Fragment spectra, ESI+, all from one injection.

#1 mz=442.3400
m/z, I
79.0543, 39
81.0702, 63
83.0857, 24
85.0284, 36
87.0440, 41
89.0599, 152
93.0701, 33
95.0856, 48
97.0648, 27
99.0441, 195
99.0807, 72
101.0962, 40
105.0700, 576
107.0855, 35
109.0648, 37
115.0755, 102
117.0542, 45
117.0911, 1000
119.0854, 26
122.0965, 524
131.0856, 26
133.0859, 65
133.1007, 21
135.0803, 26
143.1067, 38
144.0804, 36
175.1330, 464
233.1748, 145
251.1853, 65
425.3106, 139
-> Composition C21H48NO8+; not identified further. Elutes at 7.0 min.
Assigned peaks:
  m/z 81.0702 C6H9+
  m/z 87.0440 C4H7O2+
  m/z 89.0599 C4H9O2+
  m/z 95.0856 C7H11+
  m/z 99.0441 C5H7O2+
  m/z 99.0807 C6H11O+
  m/z 101.0962 C6H13O+
  m/z 105.0700 C8H9+
  m/z 115.0755 C6H11O2+
  m/z 117.0542 C5H9O3+
  m/z 117.0911 C6H13O2+
  m/z 133.0859 C6H13O3+
  m/z 175.1330 C9H19O3+
  m/z 233.1748 C12H25O4+
  m/z 251.1853 C12H27O5+
  m/z 425.3106 C21H45O8+

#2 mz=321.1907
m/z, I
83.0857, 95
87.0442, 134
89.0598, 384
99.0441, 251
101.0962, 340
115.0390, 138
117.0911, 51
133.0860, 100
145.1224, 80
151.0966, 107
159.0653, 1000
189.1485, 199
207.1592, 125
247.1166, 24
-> Likely formula C15H28O7 ([M+H]+, ion C15H29O7+). Elutes at 7.1 min.
Assigned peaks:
  m/z 83.0857 C6H11+
  m/z 87.0442 C4H7O2+
  m/z 89.0598 C4H9O2+
  m/z 99.0441 C5H7O2+
  m/z 101.0962 C6H13O+
  m/z 115.0390 C5H7O3+
  m/z 117.0911 C6H13O2+
  m/z 133.0860 C6H13O3+
  m/z 145.1224 C8H17O2+
  m/z 151.0966 C6H15O4+
  m/z 159.0653 C7H11O4+
  m/z 189.1485 C10H21O3+
  m/z 207.1592 C10H23O4+

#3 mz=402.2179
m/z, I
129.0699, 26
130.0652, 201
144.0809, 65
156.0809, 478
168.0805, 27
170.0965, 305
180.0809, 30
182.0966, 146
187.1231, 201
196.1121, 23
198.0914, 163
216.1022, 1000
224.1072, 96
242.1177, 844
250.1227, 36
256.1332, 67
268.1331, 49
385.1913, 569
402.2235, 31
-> Likely formula C25H27N3O2 ([M+H]+, ion C25H28N3O2+). Elutes at 7.1 min.
Assigned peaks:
  m/z 130.0652 C9H8N+
  m/z 144.0809 C10H10N+
  m/z 156.0809 C11H10N+
  m/z 170.0965 C12H12N+
  m/z 182.0966 C13H12N+
  m/z 187.1231 C12H15N2+
  m/z 198.0914 C13H12NO+
  m/z 216.1022 C13H14NO2+
  m/z 224.1072 C15H14NO+
  m/z 242.1177 C15H16NO2+
  m/z 256.1332 C16H18NO2+
  m/z 268.1331 C17H18NO2+
  m/z 385.1913 C25H25N2O2+

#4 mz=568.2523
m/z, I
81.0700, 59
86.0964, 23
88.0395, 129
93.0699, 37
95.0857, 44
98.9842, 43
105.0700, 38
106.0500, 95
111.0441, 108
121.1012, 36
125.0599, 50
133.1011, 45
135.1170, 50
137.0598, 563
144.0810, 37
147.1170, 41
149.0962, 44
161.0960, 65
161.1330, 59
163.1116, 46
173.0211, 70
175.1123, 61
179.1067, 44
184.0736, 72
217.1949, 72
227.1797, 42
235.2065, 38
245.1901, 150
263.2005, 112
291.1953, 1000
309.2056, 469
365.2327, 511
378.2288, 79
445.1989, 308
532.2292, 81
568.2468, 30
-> Likely formula C24H42NO12P ([M+H]+, ion C24H43NO12P+). Elutes at 7.1 min.
Assigned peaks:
  m/z 81.0700 C6H9+
  m/z 88.0395 C3H6NO2+
  m/z 95.0857 C7H11+
  m/z 98.9842 H4O4P+
  m/z 106.0500 C3H8NO3+
  m/z 111.0441 C6H7O2+
  m/z 125.0599 C7H9O2+
  m/z 133.1011 C10H13+
  m/z 135.1170 C10H15+
  m/z 137.0598 C8H9O2+
  m/z 147.1170 C11H15+
  m/z 149.0962 C10H13O+
  m/z 161.0960 C11H13O+
  m/z 161.1330 C12H17+
  m/z 163.1116 C11H15O+
  m/z 173.0211 C3H10O6P+
  m/z 175.1123 C12H15O+
  m/z 179.1067 C11H15O2+
  m/z 184.0736 C5H15NO4P+
  m/z 217.1949 C16H25+
  m/z 227.1797 C17H23+
  m/z 245.1901 C17H25O+
  m/z 263.2005 C17H27O2+
  m/z 291.1953 C18H27O3+
  m/z 309.2056 C18H29O4+
  m/z 365.2327 C21H33O5+
  m/z 378.2288 C21H32NO5+
  m/z 445.1989 C21H34O8P+
  m/z 532.2292 C24H39NO10P+
  m/z 568.2468 precursor

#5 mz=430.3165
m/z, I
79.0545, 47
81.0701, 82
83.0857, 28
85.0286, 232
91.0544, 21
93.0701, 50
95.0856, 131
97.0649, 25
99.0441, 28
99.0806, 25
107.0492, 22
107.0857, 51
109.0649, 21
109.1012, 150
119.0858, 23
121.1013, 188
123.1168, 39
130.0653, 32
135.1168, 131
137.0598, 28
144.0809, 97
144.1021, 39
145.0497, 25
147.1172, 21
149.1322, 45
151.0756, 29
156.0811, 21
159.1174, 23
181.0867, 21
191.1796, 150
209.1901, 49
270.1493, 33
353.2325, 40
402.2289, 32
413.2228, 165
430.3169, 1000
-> Level 3: CAR 16:1;O2 | C23H43NO6 | [M+H]+. Elutes at 7.1 min.
Assigned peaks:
  m/z 79.0545 C6H7+
  m/z 81.0701 C6H9+
  m/z 83.0857 C6H11+
  m/z 85.0286 C4H5O2+
  m/z 91.0544 C7H7+
  m/z 93.0701 C7H9+
  m/z 95.0856 C7H11+
  m/z 97.0649 C6H9O+
  m/z 99.0441 C5H7O2+
  m/z 99.0806 C6H11O+
  m/z 107.0492 C7H7O+
  m/z 107.0857 C8H11+
  m/z 109.0649 C7H9O+
  m/z 109.1012 C8H13+
  m/z 119.0858 C9H11+
  m/z 121.1013 C9H13+
  m/z 123.1168 C9H15+
  m/z 130.0653 C9H8N+
  m/z 135.1168 C10H15+
  m/z 137.0598 C8H9O2+
  m/z 144.0809 C10H10N+
  m/z 144.1021 C7H14NO2+
  m/z 145.0497 C6H9O4+
  m/z 147.1172 C11H15+
  m/z 149.1322 C11H17+
  m/z 151.0756 C9H11O2+
  m/z 156.0811 C11H10N+
  m/z 159.1174 C12H15+
  m/z 181.0867 C10H13O3+
  m/z 191.1796 C14H23+
  m/z 209.1901 C14H25O+
  m/z 353.2325 C20H33O5+
  m/z 430.3169 precursor

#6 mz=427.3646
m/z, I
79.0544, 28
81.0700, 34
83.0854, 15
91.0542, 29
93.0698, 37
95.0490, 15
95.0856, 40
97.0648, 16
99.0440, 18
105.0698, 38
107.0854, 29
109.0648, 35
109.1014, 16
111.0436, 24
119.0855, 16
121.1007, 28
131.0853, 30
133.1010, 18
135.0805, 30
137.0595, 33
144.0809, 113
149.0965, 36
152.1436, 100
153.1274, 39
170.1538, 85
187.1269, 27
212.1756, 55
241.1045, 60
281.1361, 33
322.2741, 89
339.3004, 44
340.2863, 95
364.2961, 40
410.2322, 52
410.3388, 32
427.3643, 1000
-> Formula only (level 4): C23H46N4O3, [M+H]+. Elutes at 7.1 min.
Assigned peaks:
  m/z 79.0544 C6H7+
  m/z 81.0700 C6H9+
  m/z 83.0854 C6H11+
  m/z 91.0542 C7H7+
  m/z 93.0698 C7H9+
  m/z 95.0490 C6H7O+
  m/z 95.0856 C7H11+
  m/z 97.0648 C6H9O+
  m/z 99.0440 C5H7O2+
  m/z 105.0698 C8H9+
  m/z 107.0854 C8H11+
  m/z 109.0648 C7H9O+
  m/z 109.1014 C8H13+
  m/z 111.0436 C6H7O2+
  m/z 119.0855 C9H11+
  m/z 121.1007 C9H13+
  m/z 131.0853 C10H11+
  m/z 133.1010 C10H13+
  m/z 135.0805 C9H11O+
  m/z 137.0595 C8H9O2+
  m/z 144.0809 C10H10N+
  m/z 149.0965 C10H13O+
  m/z 152.1436 C10H18N+
  m/z 153.1274 C10H17O+
  m/z 170.1538 C10H20NO+
  m/z 212.1756 C11H22N3O+
  m/z 322.2741 C20H36NO2+
  m/z 339.3004 C20H39N2O2+
  m/z 340.2863 C20H38NO3+
  m/z 364.2961 C21H38N3O2+
  m/z 410.3388 C23H44N3O3+
  m/z 427.3643 precursor

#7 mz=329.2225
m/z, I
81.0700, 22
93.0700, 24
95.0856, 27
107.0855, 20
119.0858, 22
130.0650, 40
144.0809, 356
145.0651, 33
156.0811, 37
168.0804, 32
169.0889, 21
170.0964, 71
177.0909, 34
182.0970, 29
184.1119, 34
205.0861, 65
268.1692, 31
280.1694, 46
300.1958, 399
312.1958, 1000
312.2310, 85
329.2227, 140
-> Likely formula C20H28N2O2 ([M+H]+, ion C20H29N2O2+). Elutes at 7.2 min.
Assigned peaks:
  m/z 130.0650 C9H8N+
  m/z 144.0809 C10H10N+
  m/z 170.0964 C12H12N+
  m/z 280.1694 C19H22NO+
  m/z 300.1958 C19H26NO2+
  m/z 312.1958 C20H26NO2+
  m/z 329.2227 precursor
Possible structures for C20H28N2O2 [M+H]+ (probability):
  COC(=O)CCCCCCCC1NCCc2c1[nH]c1ccccc21 (in silico), p=13%
  none of these, p=87%

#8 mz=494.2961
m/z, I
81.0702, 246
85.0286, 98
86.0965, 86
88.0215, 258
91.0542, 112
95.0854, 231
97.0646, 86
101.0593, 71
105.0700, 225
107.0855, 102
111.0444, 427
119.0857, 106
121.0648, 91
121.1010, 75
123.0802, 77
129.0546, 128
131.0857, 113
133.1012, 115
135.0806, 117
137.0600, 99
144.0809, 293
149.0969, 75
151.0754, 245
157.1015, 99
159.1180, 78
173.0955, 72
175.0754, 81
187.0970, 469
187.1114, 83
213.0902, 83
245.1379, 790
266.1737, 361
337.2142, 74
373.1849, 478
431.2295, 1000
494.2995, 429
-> Composition C23H44NO10+; not identified further. Elutes at 7.3 min.
Assigned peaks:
  m/z 81.0702 C6H9+
  m/z 85.0286 C4H5O2+
  m/z 91.0542 C7H7+
  m/z 95.0854 C7H11+
  m/z 97.0646 C6H9O+
  m/z 101.0593 C5H9O2+
  m/z 105.0700 C8H9+
  m/z 107.0855 C8H11+
  m/z 111.0444 C6H7O2+
  m/z 119.0857 C9H11+
  m/z 121.0648 C8H9O+
  m/z 121.1010 C9H13+
  m/z 123.0802 C8H11O+
  m/z 129.0546 C6H9O3+
  m/z 131.0857 C10H11+
  m/z 133.1012 C10H13+
  m/z 135.0806 C9H11O+
  m/z 137.0600 C8H9O2+
  m/z 149.0969 C10H13O+
  m/z 151.0754 C9H11O2+
  m/z 157.1015 C12H13+
  m/z 173.0955 C12H13O+
  m/z 175.0754 C11H11O2+
  m/z 187.0970 C9H15O4+
  m/z 187.1114 C13H15O+
  m/z 213.0902 C14H13O2+
  m/z 245.1379 C12H21O5+
  m/z 431.2295 C21H35O9+
  m/z 494.2995 precursor

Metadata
Source given for the study: environmental samples
Mass spectrometer: Q Exactive
Preparation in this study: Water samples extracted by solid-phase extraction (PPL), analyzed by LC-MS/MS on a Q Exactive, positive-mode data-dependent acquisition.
Extract: solid-phase extraction (PPL)
Material: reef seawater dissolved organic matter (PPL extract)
Setting: coral reef, Moorea
Data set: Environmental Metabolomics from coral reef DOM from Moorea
